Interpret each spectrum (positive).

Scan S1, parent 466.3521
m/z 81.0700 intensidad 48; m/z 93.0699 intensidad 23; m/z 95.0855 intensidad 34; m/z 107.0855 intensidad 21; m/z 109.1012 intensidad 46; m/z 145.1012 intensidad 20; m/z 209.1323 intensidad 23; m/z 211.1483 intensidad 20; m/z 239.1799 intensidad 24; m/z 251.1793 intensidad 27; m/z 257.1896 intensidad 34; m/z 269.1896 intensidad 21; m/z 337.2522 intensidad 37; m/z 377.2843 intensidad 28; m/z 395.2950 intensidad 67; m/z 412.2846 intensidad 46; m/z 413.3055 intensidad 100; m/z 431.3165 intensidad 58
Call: Ion C27H48NO5+, likely [M+NH4]+ of C27H44O5; structure open. Class: Steroids and steroid derivatives. Eluted at 271 s.
Possible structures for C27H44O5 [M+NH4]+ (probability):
- 7beta,12alpha-Dihydroxy-3-oxo-5beta-cholestan-26-oic acid, CC(CCCC(C)C1CCC2C3C(O)CC4CC(=O)CCC4(C)C3CC(O)C12C)C(=O)O 7%
- 2-Deoxyecdysone, CC(C(O)CCC(C)(C)O)C1CCC2(O)C3=CC(=O)C4CC(O)CCC4(C)C3CCC12C 3%
- not listed 90%
Annotated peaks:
- 431.3165 = C27H43O4+ (H2O + NH3 lost)
- 413.3055 = C27H41O3+ (2 H2O + NH3 lost)
- 395.2950 = C27H39O2+ (H9NO3 lost)
- 377.2843 = C27H37O+ (H11NO4 lost)
- 337.2522 = C24H33O+ (C3H15NO4 lost)
- 251.1793 = C19H23+
- 239.1799 = C18H23+
- 211.1483 = C16H19+
- 209.1323 = C16H17+
- 145.1012 = C11H13+
- 109.1012 = C8H13+
- 107.0855 = C8H11+
- 95.0855 = C7H11+
- 93.0699 = C7H9+
- 81.0700 = C6H9+

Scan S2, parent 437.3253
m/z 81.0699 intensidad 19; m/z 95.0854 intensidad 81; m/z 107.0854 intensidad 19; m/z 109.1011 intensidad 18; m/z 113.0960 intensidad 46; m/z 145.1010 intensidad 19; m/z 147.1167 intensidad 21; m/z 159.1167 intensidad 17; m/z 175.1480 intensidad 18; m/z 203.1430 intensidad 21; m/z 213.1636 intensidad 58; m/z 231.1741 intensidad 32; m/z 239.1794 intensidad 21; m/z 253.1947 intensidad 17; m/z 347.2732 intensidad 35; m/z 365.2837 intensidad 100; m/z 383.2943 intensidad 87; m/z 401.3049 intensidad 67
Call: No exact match. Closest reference: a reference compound, CC(CCC(O)CCO)C1CCC2C3C(O)CC4CC(O)CCC4(C)C3CC(O)C12C ([M+H-H2O]+ 421.3312), shifted by +15.9949 (+O). That gives C26H45O5+. The scaffold is a hypothesis. Eluted at 271 s.
Annotated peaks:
- 401.3049 = C26H41O3+ (2 H2O lost)
- 383.2943 = C26H39O2+ (3 H2O lost)
- 365.2837 = C26H37O+ (H8O4 lost)
- 239.1794 = C18H23+ (C8H22O5 lost)
- 231.1741 = C16H23O+
- 213.1636 = C16H21+
- 203.1430 = C14H19O+
- 175.1480 = C13H19+
- 159.1167 = C12H15+
- 147.1167 = C11H15+
- 145.1010 = C11H13+
- 109.1011 = C8H13+
- 107.0854 = C8H11+
- 95.0854 = C7H11+

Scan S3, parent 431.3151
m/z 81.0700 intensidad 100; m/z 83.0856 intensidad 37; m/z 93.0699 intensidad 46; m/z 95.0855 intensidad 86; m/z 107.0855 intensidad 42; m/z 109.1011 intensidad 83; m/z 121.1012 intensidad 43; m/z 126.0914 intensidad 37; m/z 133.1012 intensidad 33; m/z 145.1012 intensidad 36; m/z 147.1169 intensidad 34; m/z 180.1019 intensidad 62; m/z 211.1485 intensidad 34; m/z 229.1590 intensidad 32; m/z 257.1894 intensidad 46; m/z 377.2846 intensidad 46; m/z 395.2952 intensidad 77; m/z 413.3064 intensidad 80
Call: Ion formula C27H43O4+; adduct and structure open. Class: Steroids and steroid derivatives. Possibly an in-source product of S1. Eluted at 271 s.
Annotated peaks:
- 413.3064 = C27H41O3+ (H2O lost)
- 395.2952 = C27H39O2+ (2 H2O lost)
- 377.2846 = C27H37O+ (3 H2O lost)
- 257.1894 = C18H25O+ (C9H18O3 lost)
- 229.1590 = C16H21O+
- 211.1485 = C16H19+
- 147.1169 = C11H15+
- 145.1012 = C11H13+
- 133.1012 = C10H13+
- 121.1012 = C9H13+
- 109.1011 = C8H13+
- 107.0855 = C8H11+
- 95.0855 = C7H11+
- 93.0699 = C7H9+
- 83.0856 = C6H11+
- 81.0700 = C6H9+

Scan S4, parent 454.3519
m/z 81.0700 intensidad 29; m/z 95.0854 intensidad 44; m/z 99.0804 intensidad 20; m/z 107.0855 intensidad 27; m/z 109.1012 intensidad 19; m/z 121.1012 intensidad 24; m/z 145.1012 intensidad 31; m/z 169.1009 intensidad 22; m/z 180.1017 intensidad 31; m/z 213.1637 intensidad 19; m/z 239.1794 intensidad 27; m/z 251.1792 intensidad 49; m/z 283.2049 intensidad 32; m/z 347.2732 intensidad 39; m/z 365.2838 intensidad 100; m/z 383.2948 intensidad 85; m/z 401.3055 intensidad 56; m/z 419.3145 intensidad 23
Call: Ion formula C26H48NO5+; adduct and structure open. Class: Steroids and steroid derivatives. Eluted at 272 s.
Annotated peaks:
- 419.3145 = C26H43O4+ (H2O + NH3 lost)
- 401.3055 = C26H41O3+ (2 H2O + NH3 lost)
- 383.2948 = C26H39O2+ (H9NO3 lost)
- 365.2838 = C26H37O+ (H11NO4 lost)
- 239.1794 = C18H23+
- 213.1637 = C16H21+
- 180.1017 = C10H14NO2+
- 169.1009 = C13H13+
- 145.1012 = C11H13+
- 121.1012 = C9H13+
- 109.1012 = C8H13+
- 107.0855 = C8H11+
- 99.0804 = C6H11O+
- 95.0854 = C7H11+
- 81.0700 = C6H9+

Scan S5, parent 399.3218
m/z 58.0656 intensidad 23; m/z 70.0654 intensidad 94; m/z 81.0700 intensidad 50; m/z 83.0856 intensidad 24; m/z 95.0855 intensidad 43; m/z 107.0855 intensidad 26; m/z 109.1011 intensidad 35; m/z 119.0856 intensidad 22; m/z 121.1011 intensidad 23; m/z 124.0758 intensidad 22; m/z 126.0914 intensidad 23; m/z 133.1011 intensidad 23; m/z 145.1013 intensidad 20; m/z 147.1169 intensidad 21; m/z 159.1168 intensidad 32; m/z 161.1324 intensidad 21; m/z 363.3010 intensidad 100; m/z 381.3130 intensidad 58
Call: Ion C22H43N2O4+, likely [M+H]+ of C22H42N2O4; structure open. Eluted at 272 s.
Annotated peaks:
- 381.3130 = C22H41N2O3+ (H2O lost)
- 363.3010 = C22H39N2O2+ (2 H2O lost)
- 161.1324 = C12H17+
- 159.1168 = C12H15+
- 147.1169 = C11H15+
- 145.1013 = C11H13+
- 133.1011 = C10H13+
- 126.0914 = C7H12NO+
- 124.0758 = C7H10NO+
- 121.1011 = C9H13+
- 119.0856 = C9H11+
- 109.1011 = C8H13+
- 107.0855 = C8H11+
- 95.0855 = C7H11+
- 83.0856 = C6H11+
- 81.0700 = C6H9+
- 70.0654 = C4H8N+
- 58.0656 = C3H8N+

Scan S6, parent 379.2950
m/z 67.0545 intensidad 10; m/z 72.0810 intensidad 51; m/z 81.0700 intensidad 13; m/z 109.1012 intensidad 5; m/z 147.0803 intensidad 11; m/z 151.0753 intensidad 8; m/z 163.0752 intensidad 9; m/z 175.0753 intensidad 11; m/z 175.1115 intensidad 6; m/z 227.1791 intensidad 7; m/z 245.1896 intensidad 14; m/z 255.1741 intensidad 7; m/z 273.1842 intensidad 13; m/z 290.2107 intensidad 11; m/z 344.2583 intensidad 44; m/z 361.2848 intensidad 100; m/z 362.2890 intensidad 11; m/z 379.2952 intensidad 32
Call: Ion formula C22H39N2O3+; adduct and structure open. Eluted at 274 s.
Annotated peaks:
- 379.2952 = C22H39N2O3+ precursor
- 361.2848 = C22H37N2O2+ (H2O lost)
- 344.2583 = C22H34NO2+ (H2O + NH3 lost)
- 290.2107 = C18H28NO2+ (C4H11NO lost)
- 245.1896 = C17H25O+ (C5H14N2O2 lost)
- 175.1115 = C12H15O+
- 175.0753 = C11H11O2+
- 163.0752 = C10H11O2+
- 151.0753 = C9H11O2+
- 147.0803 = C10H11O+
- 109.1012 = C8H13+
- 81.0700 = C6H9+
- 72.0810 = C4H10N+
- 67.0545 = C5H7+

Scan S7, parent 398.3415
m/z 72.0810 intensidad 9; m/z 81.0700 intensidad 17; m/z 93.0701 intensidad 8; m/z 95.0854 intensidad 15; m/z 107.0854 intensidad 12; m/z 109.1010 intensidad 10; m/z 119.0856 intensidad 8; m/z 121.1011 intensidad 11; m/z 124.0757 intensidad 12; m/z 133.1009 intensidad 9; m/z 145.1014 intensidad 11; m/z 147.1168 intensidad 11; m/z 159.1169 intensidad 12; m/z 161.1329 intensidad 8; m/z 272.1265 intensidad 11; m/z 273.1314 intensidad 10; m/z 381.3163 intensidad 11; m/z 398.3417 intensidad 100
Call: Ion C27H44NO+, likely [M+H]+ of C27H43NO; structure open. Eluted at 275 s.
Possible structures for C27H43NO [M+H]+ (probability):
- Solanidine, CC1CCC2C(C)C3C(CC4C5CC=C6CC(O)CCC6(C)C5CCC43C)N2C1 14%
- not listed 86%
Annotated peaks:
- 398.3417 = C27H44NO+ precursor
- 381.3163 = C27H41O+ (NH3 lost)
- 161.1329 = C12H17+
- 159.1169 = C12H15+
- 147.1168 = C11H15+
- 145.1014 = C11H13+
- 133.1009 = C10H13+
- 124.0757 = C7H10NO+
- 121.1011 = C9H13+
- 119.0856 = C9H11+
- 109.1010 = C8H13+
- 107.0854 = C8H11+
- 95.0854 = C7H11+
- 93.0701 = C7H9+
- 81.0700 = C6H9+
- 72.0810 = C4H10N+

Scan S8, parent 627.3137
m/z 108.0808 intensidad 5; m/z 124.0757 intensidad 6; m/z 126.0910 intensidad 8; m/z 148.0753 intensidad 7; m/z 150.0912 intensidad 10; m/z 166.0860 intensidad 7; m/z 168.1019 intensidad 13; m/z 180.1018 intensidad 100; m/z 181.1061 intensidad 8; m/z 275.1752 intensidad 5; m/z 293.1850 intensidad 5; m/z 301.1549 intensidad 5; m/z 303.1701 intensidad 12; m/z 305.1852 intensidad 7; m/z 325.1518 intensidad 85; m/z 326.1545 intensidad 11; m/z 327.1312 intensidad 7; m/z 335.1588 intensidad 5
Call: No confident match or formula. Eluted at 276 s.

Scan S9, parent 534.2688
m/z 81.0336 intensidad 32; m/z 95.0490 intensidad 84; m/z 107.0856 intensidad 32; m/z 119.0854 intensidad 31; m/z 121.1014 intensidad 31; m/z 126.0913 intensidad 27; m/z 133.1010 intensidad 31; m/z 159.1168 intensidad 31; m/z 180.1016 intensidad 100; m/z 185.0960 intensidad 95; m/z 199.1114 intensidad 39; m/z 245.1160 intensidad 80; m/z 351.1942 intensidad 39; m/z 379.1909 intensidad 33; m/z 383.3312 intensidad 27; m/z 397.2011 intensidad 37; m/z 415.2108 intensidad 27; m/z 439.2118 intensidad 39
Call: Ion formula C28H40NO9+; adduct and structure open. Eluted at 276 s.
Annotated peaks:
- 439.2118 = C26H31O6+ (C2H9NO3 lost)
- 415.2108 = C24H31O6+ (C4H9NO3 lost)
- 397.2011 = C24H29O5+ (C4H11NO4 lost)
- 351.1942 = C23H27O3+ (C5H13NO6 lost)
- 245.1160 = C15H17O3+
- 199.1114 = C14H15O+
- 185.0960 = C13H13O+
- 180.1016 = C10H14NO2+
- 159.1168 = C12H15+
- 133.1010 = C10H13+
- 121.1014 = C9H13+
- 119.0854 = C9H11+
- 107.0856 = C8H11+
- 95.0490 = C6H7O+
- 81.0336 = C5H5O+

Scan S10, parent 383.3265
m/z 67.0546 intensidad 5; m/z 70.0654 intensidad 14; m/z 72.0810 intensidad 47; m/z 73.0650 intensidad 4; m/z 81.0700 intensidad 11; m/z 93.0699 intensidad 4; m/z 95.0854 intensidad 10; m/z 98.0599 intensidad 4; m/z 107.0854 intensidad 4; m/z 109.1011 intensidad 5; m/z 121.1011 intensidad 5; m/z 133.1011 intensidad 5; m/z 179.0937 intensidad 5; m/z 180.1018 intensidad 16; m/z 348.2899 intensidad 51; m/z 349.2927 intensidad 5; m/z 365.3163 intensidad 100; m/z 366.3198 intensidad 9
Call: Ion formula C22H43N2O3+; adduct and structure open. Eluted at 277 s.
Annotated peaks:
- 365.3163 = C22H41N2O2+ (H2O lost)
- 348.2899 = C22H38NO2+ (H2O + NH3 lost)
- 180.1018 = C10H14NO2+
- 133.1011 = C10H13+
- 121.1011 = C9H13+
- 109.1011 = C8H13+
- 107.0854 = C8H11+
- 95.0854 = C7H11+
- 93.0699 = C7H9+
- 81.0700 = C6H9+
- 72.0810 = C4H10N+
- 70.0654 = C4H8N+
- 67.0546 = C5H7+

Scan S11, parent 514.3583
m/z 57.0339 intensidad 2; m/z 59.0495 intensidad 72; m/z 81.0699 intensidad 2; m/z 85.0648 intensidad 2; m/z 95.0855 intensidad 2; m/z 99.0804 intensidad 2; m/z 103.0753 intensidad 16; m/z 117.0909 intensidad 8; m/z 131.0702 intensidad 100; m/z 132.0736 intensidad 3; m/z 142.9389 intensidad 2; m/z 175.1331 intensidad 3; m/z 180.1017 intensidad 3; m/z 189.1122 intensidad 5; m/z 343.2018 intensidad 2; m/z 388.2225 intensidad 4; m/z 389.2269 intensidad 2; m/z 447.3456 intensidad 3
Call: Ion C24H52NO10+, likely [M+NH4]+ of C24H48O10; structure open. Eluted at 277 s.
Possible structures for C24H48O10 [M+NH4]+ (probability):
- CC(O)COC(C)COC(C)COC(C)COC(C)COC(C)COC(C)COC(C)C(=O)O (in silico) 16%
- CC(O)COC(C)COC(C)COC(C)C(=O)OC(C)COC(C)COC(C)COC(C)CO 8%
- CC(O)COC(C)COC(C)COC(C)COC(C)COC(C)COC(C)COCCC(=O)O 4%
- not listed 72%
Annotated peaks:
- 189.1122 = C9H17O4+
- 131.0702 = C6H11O3+
- 117.0909 = C6H13O2+
- 103.0753 = C5H11O2+
- 59.0495 = C3H7O+

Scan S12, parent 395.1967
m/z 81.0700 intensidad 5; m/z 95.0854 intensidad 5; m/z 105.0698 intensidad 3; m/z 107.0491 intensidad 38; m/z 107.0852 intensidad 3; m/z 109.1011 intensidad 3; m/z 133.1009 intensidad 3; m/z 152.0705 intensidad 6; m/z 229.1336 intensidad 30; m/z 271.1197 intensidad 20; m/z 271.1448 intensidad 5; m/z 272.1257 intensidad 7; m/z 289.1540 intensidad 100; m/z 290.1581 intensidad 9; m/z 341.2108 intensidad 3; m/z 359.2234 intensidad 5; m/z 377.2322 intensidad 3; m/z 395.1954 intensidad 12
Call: Ion C23H27N2O4+, likely [M+H]+ of C23H26N2O4; structure open. Eluted at 279 s.
Annotated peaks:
- 395.1954 = C23H27N2O4+ precursor
- 289.1540 = C16H21N2O3+ (C7H6O lost)
- 271.1448 = C16H19N2O2+ (C7H8O2 lost)
- 271.1197 = C16H17NO3+•
- 229.1336 = C14H17N2O+ (C9H10O3 lost)
- 152.0705 = C8H10NO2+
- 107.0491 = C7H7O+
- 95.0854 = C7H11+
- 81.0700 = C6H9+

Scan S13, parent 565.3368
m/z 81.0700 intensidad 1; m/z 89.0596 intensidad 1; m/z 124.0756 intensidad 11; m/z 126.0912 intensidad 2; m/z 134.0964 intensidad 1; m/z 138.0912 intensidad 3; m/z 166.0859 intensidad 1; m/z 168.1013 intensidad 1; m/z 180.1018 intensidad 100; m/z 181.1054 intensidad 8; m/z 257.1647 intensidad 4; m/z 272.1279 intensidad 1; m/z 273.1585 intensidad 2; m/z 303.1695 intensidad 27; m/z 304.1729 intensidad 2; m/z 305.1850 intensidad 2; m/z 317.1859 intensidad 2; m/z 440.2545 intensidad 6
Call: Unknown. Eluted at 280 s.

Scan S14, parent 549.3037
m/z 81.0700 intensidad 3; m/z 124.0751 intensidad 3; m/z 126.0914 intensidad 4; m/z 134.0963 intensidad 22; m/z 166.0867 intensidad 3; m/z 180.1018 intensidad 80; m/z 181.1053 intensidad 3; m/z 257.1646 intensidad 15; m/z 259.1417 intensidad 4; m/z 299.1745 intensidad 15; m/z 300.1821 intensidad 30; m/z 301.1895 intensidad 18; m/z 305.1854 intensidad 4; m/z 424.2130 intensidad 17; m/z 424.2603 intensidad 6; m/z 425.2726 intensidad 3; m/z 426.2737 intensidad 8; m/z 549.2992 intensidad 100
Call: Unassigned. Eluted at 283 s.

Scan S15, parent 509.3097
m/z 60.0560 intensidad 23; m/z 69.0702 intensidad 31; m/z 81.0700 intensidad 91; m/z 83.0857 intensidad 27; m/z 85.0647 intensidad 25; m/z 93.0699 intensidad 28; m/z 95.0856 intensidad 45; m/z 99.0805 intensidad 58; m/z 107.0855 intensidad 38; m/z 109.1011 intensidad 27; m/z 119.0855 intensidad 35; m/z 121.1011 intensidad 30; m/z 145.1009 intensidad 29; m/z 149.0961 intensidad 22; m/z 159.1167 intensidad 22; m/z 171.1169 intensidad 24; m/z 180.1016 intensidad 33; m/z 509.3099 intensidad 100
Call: Ion formula C28H45O8+; adduct and structure open. Eluted at 284 s.
Annotated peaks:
- 509.3099 = C28H45O8+ precursor
- 171.1169 = C13H15+
- 159.1167 = C12H15+
- 149.0961 = C10H13O+
- 145.1009 = C11H13+
- 121.1011 = C9H13+
- 119.0855 = C9H11+
- 109.1011 = C8H13+
- 107.0855 = C8H11+
- 99.0805 = C6H11O+
- 95.0856 = C7H11+
- 93.0699 = C7H9+
- 85.0647 = C5H9O+
- 83.0857 = C6H11+
- 81.0700 = C6H9+
- 69.0702 = C5H9+

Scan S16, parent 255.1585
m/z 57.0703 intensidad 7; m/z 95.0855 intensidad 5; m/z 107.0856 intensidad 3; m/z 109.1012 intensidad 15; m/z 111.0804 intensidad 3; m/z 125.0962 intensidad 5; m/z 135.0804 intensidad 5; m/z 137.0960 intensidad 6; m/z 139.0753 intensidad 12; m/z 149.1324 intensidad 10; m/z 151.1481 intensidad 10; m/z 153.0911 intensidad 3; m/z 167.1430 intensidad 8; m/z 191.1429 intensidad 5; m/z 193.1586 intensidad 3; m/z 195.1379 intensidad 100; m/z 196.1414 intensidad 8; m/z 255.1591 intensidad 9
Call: Ion C14H23O4+, likely [M+H]+ of C14H22O4; structure open. Eluted at 284 s.
Annotated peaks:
- 255.1591 = C14H23O4+ precursor
- 195.1379 = C12H19O2+ (C2H4O2 lost)
- 191.1429 = C13H19O+ (CH2O2 + H2O lost)
- 167.1430 = C11H19O+ (C3H4O3 lost)
- 151.1481 = C11H19+ (C3H4O4 lost)
- 149.1324 = C11H17+ (C3H6O4 lost)
- 139.0753 = C8H11O2+ (C6H12O2 lost)
- 137.0960 = C9H13O+ (C5H10O3 lost)
- 135.0804 = C9H11O+ (C5H12O3 lost)
- 125.0962 = C8H13O+ (C6H10O3 lost)
- 109.1012 = C8H13+ (C6H10O4 lost)
- 95.0855 = C7H11+ (C7H12O4 lost)
- 57.0703 = C4H9+ (C10H14O4 lost)

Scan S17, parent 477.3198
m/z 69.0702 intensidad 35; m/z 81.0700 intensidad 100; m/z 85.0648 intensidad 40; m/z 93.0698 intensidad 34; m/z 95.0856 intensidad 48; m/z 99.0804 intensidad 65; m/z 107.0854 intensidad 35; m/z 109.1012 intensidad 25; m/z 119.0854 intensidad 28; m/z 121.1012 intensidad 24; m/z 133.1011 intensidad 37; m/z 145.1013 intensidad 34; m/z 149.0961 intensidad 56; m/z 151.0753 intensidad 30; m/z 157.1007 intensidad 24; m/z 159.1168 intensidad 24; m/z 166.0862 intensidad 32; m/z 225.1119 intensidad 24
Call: Ion formula C28H45O6+; adduct and structure open. Class: Prenol lipids. Eluted at 284 s.
Annotated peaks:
- 225.1119 = C12H17O4+
- 159.1168 = C12H15+
- 157.1007 = C12H13+
- 151.0753 = C9H11O2+
- 149.0961 = C10H13O+
- 145.1013 = C11H13+
- 133.1011 = C10H13+
- 121.1012 = C9H13+
- 119.0854 = C9H11+
- 109.1012 = C8H13+
- 107.0854 = C8H11+
- 99.0804 = C6H11O+
- 95.0856 = C7H11+
- 93.0698 = C7H9+
- 85.0648 = C5H9O+
- 81.0700 = C6H9+
- 69.0702 = C5H9+

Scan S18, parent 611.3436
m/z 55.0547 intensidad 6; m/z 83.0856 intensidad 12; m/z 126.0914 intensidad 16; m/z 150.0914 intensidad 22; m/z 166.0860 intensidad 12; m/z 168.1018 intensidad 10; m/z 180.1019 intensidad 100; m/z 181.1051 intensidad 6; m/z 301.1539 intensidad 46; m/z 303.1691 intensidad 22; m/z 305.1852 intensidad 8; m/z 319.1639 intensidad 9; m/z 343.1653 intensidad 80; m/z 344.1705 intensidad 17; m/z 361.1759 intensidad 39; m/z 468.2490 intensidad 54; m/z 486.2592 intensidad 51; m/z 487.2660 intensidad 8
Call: Ion C33H47N4O7+, likely [M+H]+ of C33H46N4O7; structure open. Class: Tetrapyrroles and derivatives. Eluted at 285 s.
Annotated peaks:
- 487.2660 = C28H39O7+ (C5H8N4 lost)
- 486.2592 = C26H36N3O6+ (C7H11NO lost)
- 468.2490 = C26H34N3O5+ (C7H13NO2 lost)
- 361.1759 = C19H25N2O5+
- 343.1653 = C19H23N2O4+
- 319.1639 = C17H23N2O4+
- 305.1852 = C17H25N2O3+
- 303.1691 = C17H23N2O3+
- 301.1539 = C17H21N2O3+
- 180.1019 = C10H14NO2+
- 168.1018 = C9H14NO2+
- 166.0860 = C9H12NO2+
- 150.0914 = C9H12NO+
- 126.0914 = C7H12NO+
- 83.0856 = C6H11+
- 55.0547 = C4H7+

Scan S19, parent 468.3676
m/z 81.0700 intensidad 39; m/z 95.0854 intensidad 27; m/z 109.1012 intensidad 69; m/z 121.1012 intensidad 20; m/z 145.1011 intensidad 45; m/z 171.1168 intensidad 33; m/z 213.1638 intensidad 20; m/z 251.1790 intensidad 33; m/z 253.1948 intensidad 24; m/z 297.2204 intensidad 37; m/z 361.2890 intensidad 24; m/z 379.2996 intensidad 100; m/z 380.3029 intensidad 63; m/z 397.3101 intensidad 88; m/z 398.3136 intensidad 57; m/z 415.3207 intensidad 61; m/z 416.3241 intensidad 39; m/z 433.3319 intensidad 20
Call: Ion C27H50NO5+, likely [M+NH4]+ of C27H46O5; structure open. Class: Steroids and steroid derivatives. Eluted at 285 s.
Annotated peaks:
- 433.3319 = C27H45O4+ (H2O + NH3 lost)
- 415.3207 = C27H43O3+ (2 H2O + NH3 lost)
- 397.3101 = C27H41O2+ (H9NO3 lost)
- 379.2996 = C27H39O+ (H11NO4 lost)
- 253.1948 = C19H25+
- 251.1790 = C19H23+
- 213.1638 = C16H21+
- 171.1168 = C13H15+
- 145.1011 = C11H13+
- 121.1012 = C9H13+
- 109.1012 = C8H13+
- 95.0854 = C7H11+
- 81.0700 = C6H9+

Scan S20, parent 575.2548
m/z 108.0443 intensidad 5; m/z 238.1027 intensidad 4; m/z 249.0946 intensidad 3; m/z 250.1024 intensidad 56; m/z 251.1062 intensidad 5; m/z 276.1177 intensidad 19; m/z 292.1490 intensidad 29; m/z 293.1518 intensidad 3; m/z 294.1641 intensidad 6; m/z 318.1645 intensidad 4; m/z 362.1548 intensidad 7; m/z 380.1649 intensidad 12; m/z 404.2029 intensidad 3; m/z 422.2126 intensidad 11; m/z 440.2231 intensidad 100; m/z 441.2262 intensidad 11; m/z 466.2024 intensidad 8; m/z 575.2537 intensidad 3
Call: Tentative: para-Hydroxyatorvastatin (C33H35FN2O6, [M+H]+), CC(C)c1c(C(=O)Nc2ccc(O)cc2)c(-c2ccccc2)c(-c2ccc(F)cc2)n1CCC(O)CC(O)CC(=O)O, or a close isomer. Could also be ortho-Hydroxyatorvastatin (CC(C)c1c(C(=O)Nc2ccccc2O)c(-c2ccccc2)c(-c2ccc(F)cc2)n1CCC(O)CC(O)CC(=O)O). Eluted at 287 s.
Annotated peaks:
- 575.2537 = C33H36FN2O6+ precursor
- 294.1641 = C20H21FN+
- 292.1490 = C20H19FN+
- 276.1177 = C19H15FN+
- 250.1024 = C17H13FN+

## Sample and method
Organism: Homo sapiens
Acquired on: Q Exactive
Material: stool
Treatment: stored dry (no buffer)
Method: C18 RP UHPLC positive, Q Exactive
Dataset: Neurogerm Core buffer-stored samples.
